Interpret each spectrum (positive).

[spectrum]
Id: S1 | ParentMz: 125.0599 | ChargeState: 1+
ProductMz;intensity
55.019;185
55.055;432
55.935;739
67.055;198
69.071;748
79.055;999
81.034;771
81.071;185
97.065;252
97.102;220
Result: Composition C7H9O2+; not identified further. Observed at 8.2 min.
Annotated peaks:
m/z 55.019 C3H3O+
m/z 55.055 C4H7+
m/z 67.055 C5H7+
m/z 69.071 C5H9+
m/z 79.055 C6H7+
m/z 81.034 C5H5O+
m/z 81.071 C6H9+
m/z 97.065 C6H9O+

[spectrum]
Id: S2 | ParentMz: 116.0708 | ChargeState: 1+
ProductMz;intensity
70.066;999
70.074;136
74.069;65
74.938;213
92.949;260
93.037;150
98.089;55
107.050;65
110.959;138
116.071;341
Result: [M+H]+ of C5H9NO2: Proline, O=C(O)C1CCCN1. Likely class: Carboxylic acids and derivatives. Observed at 8.0 min.
Possible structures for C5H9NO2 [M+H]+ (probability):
Proline, O=C(O)C1CCCN1 (0.95)
other (0.05)
Annotated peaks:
m/z 70.066 C4H8N+ pyrrolinium (proline/pyrrolidine immonium)
m/z 116.071 precursor

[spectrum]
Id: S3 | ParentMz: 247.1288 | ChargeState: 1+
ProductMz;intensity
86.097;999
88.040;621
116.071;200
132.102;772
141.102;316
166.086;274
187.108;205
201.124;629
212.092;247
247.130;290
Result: C10H18N2O5, seen as [M+H]+. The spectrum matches aspartylleucine, CC(C)CC(NC(=O)C(N)CC(=O)O)C(=O)O (MSI level 2). A positional isomer or stereoisomer could give the same spectrum. Observed at 5.3 min.
Annotated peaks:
m/z 86.097 C5H12N+
m/z 88.040 C3H6NO2+
m/z 116.071 C5H10NO2+
m/z 132.102 C6H14NO2+
m/z 141.102 C7H13N2O+
m/z 166.086 C9H12NO2+
m/z 187.108 C8H15N2O3+
m/z 201.124 C9H17N2O3+
m/z 212.092 C10H14NO4+
m/z 247.130 precursor

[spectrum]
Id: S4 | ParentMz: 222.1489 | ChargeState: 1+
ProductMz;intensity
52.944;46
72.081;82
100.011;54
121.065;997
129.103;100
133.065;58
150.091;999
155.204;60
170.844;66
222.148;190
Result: Composition C13H20NO2+; not identified further. Observed at 6.3 min.
Annotated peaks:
m/z 72.081 C4H10N+
m/z 121.065 C8H9O+
m/z 133.065 C9H9O+
m/z 150.091 C9H12NO+
m/z 222.148 precursor

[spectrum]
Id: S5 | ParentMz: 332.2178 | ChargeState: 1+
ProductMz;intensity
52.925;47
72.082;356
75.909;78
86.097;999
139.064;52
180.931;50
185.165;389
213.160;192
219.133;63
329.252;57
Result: Likely formula C15H29N3O5 ([M+H]+, ion C15H30N3O5+). Observed at 5.3 min.
Possible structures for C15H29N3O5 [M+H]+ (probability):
Leu-Val-Thr, CC(C)CC(N)C(=O)NC(C(=O)NC(C(=O)O)C(C)O)C(C)C (0.09)
Ile-Val-Thr, CCC(C)C(N)C(=O)NC(C(=O)NC(C(=O)O)C(C)O)C(C)C (0.03)
other (0.88)
Annotated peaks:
m/z 72.082 C4H10N+
m/z 86.097 C5H12N+
m/z 185.165 C10H21N2O+
m/z 213.160 C11H21N2O2+

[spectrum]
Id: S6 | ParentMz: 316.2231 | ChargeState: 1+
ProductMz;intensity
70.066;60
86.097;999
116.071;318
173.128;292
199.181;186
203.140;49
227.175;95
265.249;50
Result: Likely formula C15H29N3O4 ([M+H]+, ion C15H30N3O4+). Observed at 7.2 min.
Annotated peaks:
m/z 70.066 C4H8N+
m/z 86.097 C5H12N+
m/z 116.071 C5H10NO2+
m/z 199.181 C11H23N2O+
m/z 203.140 C9H19N2O3+

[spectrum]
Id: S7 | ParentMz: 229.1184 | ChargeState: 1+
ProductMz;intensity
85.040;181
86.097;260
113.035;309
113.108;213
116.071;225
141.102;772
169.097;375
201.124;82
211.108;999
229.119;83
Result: Likely formula C10H16N2O4 ([M+H]+, ion C10H17N2O4+). Observed at 6.9 min.
Possible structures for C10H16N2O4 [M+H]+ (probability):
CC(C)CC1NC(=O)C(CC(=O)O)NC1=O (0.17)
2-(5-butan-2-yl-3,6-dioxopiperazin-2-yl)acetic acid, CCC(C)C1NC(=O)C(CC(=O)O)NC1=O (in silico) (0.04)
other (0.79)
Annotated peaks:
m/z 85.040 C3H5N2O+
m/z 86.097 C5H12N+
m/z 113.035 C4H5N2O2+
m/z 113.108 C6H13N2+
m/z 116.071 C5H10NO2+
m/z 141.102 C7H13N2O+
m/z 169.097 C8H13N2O2+
m/z 201.124 C9H17N2O3+
m/z 211.108 C10H15N2O3+
m/z 229.119 precursor

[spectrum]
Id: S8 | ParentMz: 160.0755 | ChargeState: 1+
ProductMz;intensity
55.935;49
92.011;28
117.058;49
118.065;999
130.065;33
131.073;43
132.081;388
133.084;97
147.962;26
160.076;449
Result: Likely formula C10H9NO ([M+H]+, ion C10H10NO+). Observed at 6.1 min.
Possible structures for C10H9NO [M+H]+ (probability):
Indole-3-acetaldehyde, O=CCc1c[nH]c2ccccc12 (0.17)
other (0.83)
Annotated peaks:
m/z 118.065 C8H8N+
m/z 132.081 C9H10N+
m/z 160.076 precursor

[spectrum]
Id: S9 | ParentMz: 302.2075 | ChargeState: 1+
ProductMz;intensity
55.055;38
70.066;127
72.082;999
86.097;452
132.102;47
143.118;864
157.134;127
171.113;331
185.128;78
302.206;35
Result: Likely formula C14H27N3O4 ([M+H]+, ion C14H28N3O4+). Observed at 8.3 min.
Possible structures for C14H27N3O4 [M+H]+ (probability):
Ala-Val-Ile, CCC(C)C(NC(=O)C(NC(=O)C(C)N)C(C)C)C(=O)O (0.18)
Ala-Val-Leu, CC(C)CC(NC(=O)C(NC(=O)C(C)N)C(C)C)C(=O)O (0.12)
other (0.70)
Annotated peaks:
m/z 70.066 C4H8N+
m/z 72.082 C4H10N+
m/z 86.097 C5H12N+
m/z 132.102 C6H14NO2+
m/z 143.118 C7H15N2O+
m/z 157.134 C8H17N2O+
m/z 171.113 C8H15N2O2+
m/z 302.206 precursor

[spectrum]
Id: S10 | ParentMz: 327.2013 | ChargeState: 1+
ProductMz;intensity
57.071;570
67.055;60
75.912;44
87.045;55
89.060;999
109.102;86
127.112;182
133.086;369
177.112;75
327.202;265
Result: [M+H]+ of C14H30O8: heptaethylene glycol, OCCOCCOCCOCCOCCOCCOCCO. Observed at 8.0 min.
Possible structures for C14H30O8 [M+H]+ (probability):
heptaethylene glycol, OCCOCCOCCOCCOCCOCCOCCO (0.94)
other (0.06)
Annotated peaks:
m/z 57.071 C4H9+
m/z 67.055 C5H7+
m/z 87.045 C4H7O2+
m/z 89.060 C4H9O2+
m/z 109.102 C8H13+
m/z 127.112 C8H15O+
m/z 133.086 C6H13O3+
m/z 177.112 C8H17O4+
m/z 327.202 precursor

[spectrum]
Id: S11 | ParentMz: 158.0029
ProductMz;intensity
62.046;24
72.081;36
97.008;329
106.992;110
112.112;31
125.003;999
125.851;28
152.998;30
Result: Unassigned. Observed at 6.9 min.

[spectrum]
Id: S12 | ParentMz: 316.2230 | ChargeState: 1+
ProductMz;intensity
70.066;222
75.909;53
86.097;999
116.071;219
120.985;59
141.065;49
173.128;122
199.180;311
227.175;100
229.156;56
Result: Likely formula C15H29N3O4 ([M+H]+, ion C15H30N3O4+). Observed at 6.7 min.
Annotated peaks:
m/z 70.066 C4H8N+
m/z 86.097 C5H12N+
m/z 116.071 C5H10NO2+
m/z 173.128 C8H17N2O2+
m/z 229.156 C11H21N2O3+

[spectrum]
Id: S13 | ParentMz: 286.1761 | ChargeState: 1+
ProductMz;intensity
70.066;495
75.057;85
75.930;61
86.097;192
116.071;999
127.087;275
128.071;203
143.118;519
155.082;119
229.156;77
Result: Likely formula C13H23N3O4 ([M+H]+, ion C13H24N3O4+). Likely class: Carboxylic acids and derivatives. Observed at 7.0 min.
Possible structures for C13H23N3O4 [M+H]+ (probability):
Ala-Val-Pro, CC(N)C(=O)NC(C(=O)N1CCCC1C(=O)O)C(C)C (0.51)
Val-Ala-Pro, CC(NC(=O)C(N)C(C)C)C(=O)N1CCCC1C(=O)O (0.04)
CC(C)CC(N)C(=O)NCC(=O)N1CCCC1C(=O)O (0.04)
other (0.41)
Annotated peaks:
m/z 70.066 C4H8N+
m/z 75.057 C2H7N2O+
m/z 86.097 C5H12N+
m/z 116.071 C5H10NO2+
m/z 127.087 C6H11N2O+
m/z 128.071 C6H10NO2+
m/z 143.118 C7H15N2O+
m/z 155.082 C7H11N2O2+
m/z 229.156 C11H21N2O3+

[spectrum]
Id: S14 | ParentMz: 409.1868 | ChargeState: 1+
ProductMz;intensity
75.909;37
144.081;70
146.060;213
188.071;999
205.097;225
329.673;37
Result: Composition C22H25N4O4+; not identified further. Likely class: Indoles and derivatives. Observed at 6.2 min.
Possible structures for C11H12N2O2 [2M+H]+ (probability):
Tryptophan, NC(Cc1c[nH]c2ccccc12)C(=O)O (0.30)
other (0.70)
Annotated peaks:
m/z 144.081 C10H10N+
m/z 146.060 C9H8NO+
m/z 188.071 C11H10NO2+
m/z 205.097 C11H13N2O2+

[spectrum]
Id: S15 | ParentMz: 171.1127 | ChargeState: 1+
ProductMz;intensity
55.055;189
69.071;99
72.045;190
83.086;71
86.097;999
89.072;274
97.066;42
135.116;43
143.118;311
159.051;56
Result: Composition C8H15N2O2+; not identified further. Observed at 5.2 min.
Possible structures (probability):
Gly-Ile, CCC(C)C(NC(=O)CN)C(=O)O as [M+H-H2O]+ (0.30)
CCC(C)C1NC(=O)CNC1=O as [M+H]+ (0.07)
Gly-Leu, CC(C)CC(NC(=O)CN)C(=O)O as [M+H-H2O]+ (0.03)
other (0.60)
Annotated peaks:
m/z 55.055 C4H7+
m/z 69.071 C5H9+
m/z 72.045 C3H6NO+
m/z 83.086 C6H11+
m/z 86.097 C5H12N+
m/z 89.072 C3H9N2O+
m/z 97.066 C6H9O+
m/z 143.118 C7H15N2O+

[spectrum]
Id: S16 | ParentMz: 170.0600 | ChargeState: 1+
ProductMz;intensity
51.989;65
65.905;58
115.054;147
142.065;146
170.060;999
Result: Composition C11H8NO+; not identified further. Observed at 6.1 min.
Possible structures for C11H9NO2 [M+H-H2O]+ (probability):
Indoleacrylic acid, O=C(O)C=Cc1c[nH]c2ccccc12 (0.30)
3-amino-2-naphthoic acid, Nc1cc2ccccc2cc1C(=O)O (0.04)
other (0.66)
Annotated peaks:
m/z 115.054 C9H7+
m/z 142.065 C10H8N+
m/z 170.060 precursor

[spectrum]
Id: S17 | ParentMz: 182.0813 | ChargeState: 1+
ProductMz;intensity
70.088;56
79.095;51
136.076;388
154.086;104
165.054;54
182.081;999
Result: Likely formula C9H11NO3 ([M+H]+, ion C9H12NO3+). Observed at 6.1 min.
Possible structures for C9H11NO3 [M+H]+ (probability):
o-Tyrosine, NC(Cc1ccccc1O)C(=O)O (0.38)
3-Hydroxyphenylalanine, NC(Cc1cccc(O)c1)C(=O)O (0.05)
other (0.57)
Annotated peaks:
m/z 136.076 C8H10NO+
m/z 154.086 C8H12NO2+
m/z 165.054 C9H9O3+
m/z 182.081 precursor

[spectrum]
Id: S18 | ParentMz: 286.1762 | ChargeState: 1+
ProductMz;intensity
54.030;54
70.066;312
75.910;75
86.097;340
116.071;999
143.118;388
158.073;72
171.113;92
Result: Likely formula C13H23N3O4 ([M+H]+, ion C13H24N3O4+). Likely class: Carboxylic acids and derivatives. Observed at 7.4 min.
Possible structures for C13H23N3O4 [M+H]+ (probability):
Ala-Val-Pro, CC(N)C(=O)NC(C(=O)N1CCCC1C(=O)O)C(C)C (0.51)
Val-Ala-Pro, CC(NC(=O)C(N)C(C)C)C(=O)N1CCCC1C(=O)O (0.04)
CC(C)CC(N)C(=O)NCC(=O)N1CCCC1C(=O)O (0.04)
other (0.41)
Annotated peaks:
m/z 70.066 C4H8N+
m/z 86.097 C5H12N+
m/z 116.071 C5H10NO2+
m/z 143.118 C7H15N2O+
m/z 171.113 C8H15N2O2+

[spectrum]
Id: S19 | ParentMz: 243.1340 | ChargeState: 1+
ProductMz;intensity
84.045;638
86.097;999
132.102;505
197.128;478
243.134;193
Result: Composition C11H19N2O4+; not identified further. Observed at 5.4 min.
Annotated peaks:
m/z 84.045 C4H6NO+
m/z 86.097 C5H12N+
m/z 132.102 C6H14NO2+
m/z 197.128 C10H17N2O2+
m/z 243.134 precursor

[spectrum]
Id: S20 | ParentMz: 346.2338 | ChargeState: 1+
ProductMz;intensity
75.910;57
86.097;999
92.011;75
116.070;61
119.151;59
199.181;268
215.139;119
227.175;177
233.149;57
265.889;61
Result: Likely formula C16H31N3O5 ([M+H]+, ion C16H32N3O5+). Observed at 6.9 min.
Annotated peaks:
m/z 86.097 C5H12N+
m/z 116.070 C5H10NO2+
m/z 199.181 C11H23N2O+
m/z 215.139 C10H19N2O3+
m/z 227.175 C12H23N2O2+

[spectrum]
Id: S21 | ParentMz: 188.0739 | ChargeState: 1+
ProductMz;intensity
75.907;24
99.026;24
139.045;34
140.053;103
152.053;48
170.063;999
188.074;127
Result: Likely formula C8H13NO2S ([M+H]+, ion C8H14NO2S+). Likely class: Azoles. Observed at 5.7 min.
Annotated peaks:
m/z 140.053 C7H10NS+
m/z 152.053 C8H10NS+
m/z 170.063 C8H12NOS+
m/z 188.074 precursor

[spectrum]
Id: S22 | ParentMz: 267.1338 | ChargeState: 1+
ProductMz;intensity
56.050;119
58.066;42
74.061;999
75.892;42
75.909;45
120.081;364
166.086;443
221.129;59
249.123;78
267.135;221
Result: [M+H]+ of C13H18N2O4: H-Thr-Phe-OH, CC(O)C(N)C(=O)NC(Cc1ccccc1)C(=O)O, or an isomer much like it. Observed at 6.2 min.
Possible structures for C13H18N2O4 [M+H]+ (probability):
H-Thr-Phe-OH, CC(O)C(N)C(=O)NC(Cc1ccccc1)C(=O)O (0.93)
other (0.07)
Annotated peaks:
m/z 56.050 C3H6N+
m/z 58.066 C3H8N+
m/z 74.061 C3H8NO+
m/z 120.081 C8H10N+
m/z 166.086 C9H12NO2+
m/z 221.129 C12H17N2O2+
m/z 267.135 precursor

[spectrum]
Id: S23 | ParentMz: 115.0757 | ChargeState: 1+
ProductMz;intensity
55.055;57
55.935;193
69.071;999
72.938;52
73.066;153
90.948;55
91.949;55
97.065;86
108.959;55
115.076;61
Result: Likely formula C6H10O2 ([M+H]+, ion C6H11O2+). Observed at 5.9 min.
Possible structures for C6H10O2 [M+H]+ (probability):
Caprolactone, O=C1CCCCCO1 (0.26)
other (0.74)
Annotated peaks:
m/z 55.055 C4H7+
m/z 69.071 C5H9+
m/z 73.066 C4H9O+
m/z 97.065 C6H9O+
m/z 115.076 precursor

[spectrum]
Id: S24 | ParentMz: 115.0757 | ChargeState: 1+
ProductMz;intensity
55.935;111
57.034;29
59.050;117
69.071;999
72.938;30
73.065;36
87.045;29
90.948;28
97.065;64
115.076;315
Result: Likely formula C6H10O2 ([M+H]+, ion C6H11O2+). Likely class: Lactones. Observed at 7.6 min.
Possible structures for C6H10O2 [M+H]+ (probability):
Caprolactone, O=C1CCCCCO1 (0.35)
other (0.65)
Annotated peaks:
m/z 59.050 C3H7O+
m/z 69.071 C5H9+
m/z 97.065 C6H9O+
m/z 115.076 precursor

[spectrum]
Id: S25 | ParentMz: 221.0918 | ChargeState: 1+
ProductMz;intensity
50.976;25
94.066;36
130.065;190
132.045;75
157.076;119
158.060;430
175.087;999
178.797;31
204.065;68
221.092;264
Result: Likely formula C11H12N2O3 ([M+H]+, ion C11H13N2O3+). Observed at 6.2 min.
Possible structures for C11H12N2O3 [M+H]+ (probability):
Oxindolylalanine, NC(CC1C(=O)Nc2ccccc21)C(=O)O (0.38)
O=C(O)C1CC2c3ccccc3NOC2N1 (0.04)
2-(3-amino-2-oxo-3,4-dihydro-1H-quinolin-4-yl)acetic acid, NC1C(=O)Nc2ccccc2C1CC(=O)O (0.04)
O=C(O)C1CC2(O)c3ccccc3NC2N1 (0.03)
other (0.51)
Annotated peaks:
m/z 130.065 C9H8N+
m/z 132.045 C8H6NO+
m/z 157.076 C10H9N2+
m/z 158.060 C10H8NO+
m/z 175.087 C10H11N2O+
m/z 221.092 precursor

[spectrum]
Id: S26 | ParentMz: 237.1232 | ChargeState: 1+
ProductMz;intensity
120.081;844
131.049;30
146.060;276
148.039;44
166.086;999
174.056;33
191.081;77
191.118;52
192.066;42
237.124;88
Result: Likely formula C12H16N2O3 ([M+H]+, ion C12H17N2O3+). Observed at 6.2 min.
Possible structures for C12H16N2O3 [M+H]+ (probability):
Ala-phe, CC(N)C(=O)NC(Cc1ccccc1)C(=O)O (0.30)
other (0.70)
Annotated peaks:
m/z 120.081 C8H10N+
m/z 146.060 C9H8NO+
m/z 148.039 C8H6NO2+
m/z 166.086 C9H12NO2+
m/z 191.118 C11H15N2O+
m/z 192.066 C10H10NO3+
m/z 237.124 precursor

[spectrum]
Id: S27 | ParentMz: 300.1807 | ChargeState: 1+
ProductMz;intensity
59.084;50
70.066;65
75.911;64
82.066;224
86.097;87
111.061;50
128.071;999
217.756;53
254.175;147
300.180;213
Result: Composition C15H26NO5+; not identified further. Observed at 8.1 min.
Annotated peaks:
m/z 70.066 C4H8N+
m/z 82.066 C5H8N+
m/z 86.097 C5H12N+
m/z 128.071 C6H10NO2+
m/z 300.180 precursor

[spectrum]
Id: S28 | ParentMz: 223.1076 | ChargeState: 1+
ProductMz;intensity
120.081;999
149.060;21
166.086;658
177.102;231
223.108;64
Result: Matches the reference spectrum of Glycyl-L-phenylalanine. Formula C11H14N2O3, ion [M+H]+, structure NCC(=O)NC(Cc1ccccc1)C(=O)O. Regioisomers cannot be ruled out by MS2. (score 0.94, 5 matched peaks). Observed at 6.2 min.
Annotated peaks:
m/z 120.081 C8H10N+ phenylalanine immonium
m/z 149.060 C9H9O2+
m/z 166.086 C9H12NO2+
m/z 177.102 C10H13N2O+
m/z 223.108 precursor

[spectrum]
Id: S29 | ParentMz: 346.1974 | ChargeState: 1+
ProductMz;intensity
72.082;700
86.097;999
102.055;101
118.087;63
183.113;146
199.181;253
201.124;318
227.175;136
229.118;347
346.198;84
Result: Likely formula C15H27N3O6 ([M+H]+, ion C15H28N3O6+). Observed at 6.5 min.
Annotated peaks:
m/z 72.082 C4H10N+
m/z 86.097 C5H12N+
m/z 102.055 C4H8NO2+
m/z 118.087 C5H12NO2+
m/z 183.113 C9H15N2O2+
m/z 199.181 C11H23N2O+
m/z 201.124 C9H17N2O3+
m/z 229.118 C10H17N2O4+
m/z 346.198 precursor

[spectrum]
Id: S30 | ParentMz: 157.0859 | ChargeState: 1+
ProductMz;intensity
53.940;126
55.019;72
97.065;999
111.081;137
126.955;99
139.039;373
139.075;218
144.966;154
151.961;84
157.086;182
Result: Composition C8H13O3+; not identified further. Observed at 5.8 min.
Possible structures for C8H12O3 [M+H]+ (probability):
acetyl (E)-hex-3-enoate, CCC=CCC(=O)OC(C)=O (0.05)
[(E)-4-hydroxybut-2-enyl] cyclopropanecarboxylate, O=C(OCC=CCO)C1CC1 (0.04)
CC=CC(=O)OCC=CCO (in silico) (0.04)
other (0.87)
Annotated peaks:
m/z 55.019 C3H3O+
m/z 97.065 C6H9O+
m/z 111.081 C7H11O+
m/z 139.075 C8H11O2+
m/z 157.086 precursor

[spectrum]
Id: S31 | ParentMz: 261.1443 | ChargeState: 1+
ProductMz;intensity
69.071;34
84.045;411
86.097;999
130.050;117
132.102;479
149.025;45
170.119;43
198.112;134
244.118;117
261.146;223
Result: [M+H]+, C11H20N2O5, CC(C)CC(NC(=O)CCC(N)C(=O)O)C(=O)O, gamma-Glutamylleucine [level 2] No standard was run, so an isomer is possible. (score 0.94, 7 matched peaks). Observed at 6.2 min.
Annotated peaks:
m/z 84.045 C4H6NO+
m/z 86.097 C5H12N+
m/z 130.050 C5H8NO3+
m/z 132.102 C6H14NO2+
m/z 170.119 C9H16NO2+
m/z 198.112 C10H16NO3+
m/z 261.146 precursor

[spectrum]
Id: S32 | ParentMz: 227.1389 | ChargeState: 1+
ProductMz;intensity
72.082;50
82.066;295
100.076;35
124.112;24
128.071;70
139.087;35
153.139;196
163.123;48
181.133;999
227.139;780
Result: Likely formula C11H18N2O3 ([M+H]+, ion C11H19N2O3+). Observed at 6.2 min.
Possible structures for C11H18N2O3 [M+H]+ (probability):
CC(C)C(NC(=O)C1=NCCCC1)C(=O)O (in silico) (0.17)
other (0.83)
Annotated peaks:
m/z 72.082 C4H10N+
m/z 82.066 C5H8N+
m/z 128.071 C6H10NO2+
m/z 153.139 C9H17N2+
m/z 163.123 C10H15N2+
m/z 181.133 C10H17N2O+
m/z 227.139 precursor

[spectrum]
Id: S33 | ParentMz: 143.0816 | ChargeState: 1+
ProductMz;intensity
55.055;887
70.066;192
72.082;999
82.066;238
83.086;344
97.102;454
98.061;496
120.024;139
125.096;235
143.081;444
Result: Composition C6H11N2O2+; not identified further. Observed at 7.4 min.
Annotated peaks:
m/z 55.055 C4H7+
m/z 70.066 C4H8N+
m/z 72.082 C4H10N+
m/z 82.066 C5H8N+
m/z 98.061 C5H8NO+
m/z 143.081 precursor

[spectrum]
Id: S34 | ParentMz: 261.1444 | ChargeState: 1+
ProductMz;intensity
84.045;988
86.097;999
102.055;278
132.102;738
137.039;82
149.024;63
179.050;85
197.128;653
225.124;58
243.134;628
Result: Likely formula C11H20N2O5 ([M+H]+, ion C11H21N2O5+). Observed at 5.3 min.
Possible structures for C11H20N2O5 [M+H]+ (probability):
glutamylisoleucine, CCC(C)C(NC(=O)C(N)CCC(=O)O)C(=O)O (0.43)
Glu-Leu, CC(C)CC(NC(=O)C(N)CCC(=O)O)C(=O)O (0.03)
gamma-Glu-Ile, CCC(C)C(NC(=O)CCC(N)C(=O)O)C(=O)O (0.03)
other (0.51)
Annotated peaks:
m/z 84.045 C4H6NO+
m/z 86.097 C5H12N+
m/z 102.055 C4H8NO2+
m/z 132.102 C6H14NO2+
m/z 197.128 C10H17N2O2+
m/z 225.124 C11H17N2O3+
m/z 243.134 C11H19N2O4+

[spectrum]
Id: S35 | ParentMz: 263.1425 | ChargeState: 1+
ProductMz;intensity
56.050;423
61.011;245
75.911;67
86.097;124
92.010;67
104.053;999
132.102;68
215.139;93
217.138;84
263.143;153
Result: Likely formula C11H22N2O3S ([M+H]+, ion C11H23N2O3S+). Likely class: Carboxylic acids and derivatives. Observed at 7.2 min.
Possible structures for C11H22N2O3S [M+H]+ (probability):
methionylisoleucine, CCC(C)C(NC(=O)C(N)CCSC)C(=O)O (0.30)
Met-Leu, CSCCC(N)C(=O)NC(CC(C)C)C(=O)O (0.17)
other (0.53)
Annotated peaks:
m/z 56.050 C3H6N+
m/z 61.011 C2H5S+
m/z 86.097 C5H12N+
m/z 104.053 C4H10NS+
m/z 132.102 C6H14NO2+
m/z 215.139 C10H19N2O3+
m/z 217.138 C10H21N2OS+
m/z 263.143 precursor

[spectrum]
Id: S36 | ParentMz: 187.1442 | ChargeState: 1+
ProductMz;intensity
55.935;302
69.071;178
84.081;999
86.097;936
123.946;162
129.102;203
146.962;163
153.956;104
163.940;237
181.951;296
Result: Composition C9H19N2O2+; not identified further. Observed at 7.7 min.
Possible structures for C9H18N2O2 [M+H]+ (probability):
CC(=O)CC(=O)NCCCCCN (in silico) (0.13)
prop-2-enyl N-(5-aminopentyl)carbamate, C=CCOC(=O)NCCCCCN (0.03)
other (0.84)
Annotated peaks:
m/z 69.071 C5H9+
m/z 84.081 C5H10N+
m/z 86.097 C5H12N+
m/z 129.102 C6H13N2O+

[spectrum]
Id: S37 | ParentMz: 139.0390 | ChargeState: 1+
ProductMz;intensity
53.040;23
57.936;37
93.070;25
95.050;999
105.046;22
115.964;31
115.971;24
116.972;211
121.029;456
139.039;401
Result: Likely formula C7H6O3 ([M+H]+, ion C7H7O3+). Likely class: Benzene and substituted derivatives. Observed at 7.6 min.
Possible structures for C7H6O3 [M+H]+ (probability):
4-oxocyclohexa-2,5-diene-1-carboxylic acid, O=C1C=CC(C(=O)O)C=C1 (0.23)
O=C1C=CC(CC(=O)O)=C1 (in silico) (0.10)
3-hydroxybenzoic acid, O=C(O)c1cccc(O)c1 (0.09)
other (0.58)
Annotated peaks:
m/z 95.050 C6H7O+
m/z 121.029 C7H5O2+
m/z 139.039 precursor

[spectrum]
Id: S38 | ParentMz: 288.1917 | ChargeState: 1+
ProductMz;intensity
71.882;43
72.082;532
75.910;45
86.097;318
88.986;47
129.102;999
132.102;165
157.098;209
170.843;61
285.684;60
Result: Likely formula C13H25N3O4 ([M+H]+, ion C13H26N3O4+). Observed at 7.8 min.
Possible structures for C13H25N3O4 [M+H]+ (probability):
Gly-Val-Leu, CC(C)CC(NC(=O)C(NC(=O)CN)C(C)C)C(=O)O (0.32)
Gly-Val-Ile, CCC(C)C(NC(=O)C(NC(=O)CN)C(C)C)C(=O)O (0.07)
other (0.61)
Annotated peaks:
m/z 72.082 C4H10N+
m/z 86.097 C5H12N+
m/z 129.102 C6H13N2O+
m/z 132.102 C6H14NO2+
m/z 157.098 C7H13N2O2+

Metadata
Instrument: Q Exactive
Sample metadata: method: iterative inclusion list acquisition; material: sewage sludge
Study: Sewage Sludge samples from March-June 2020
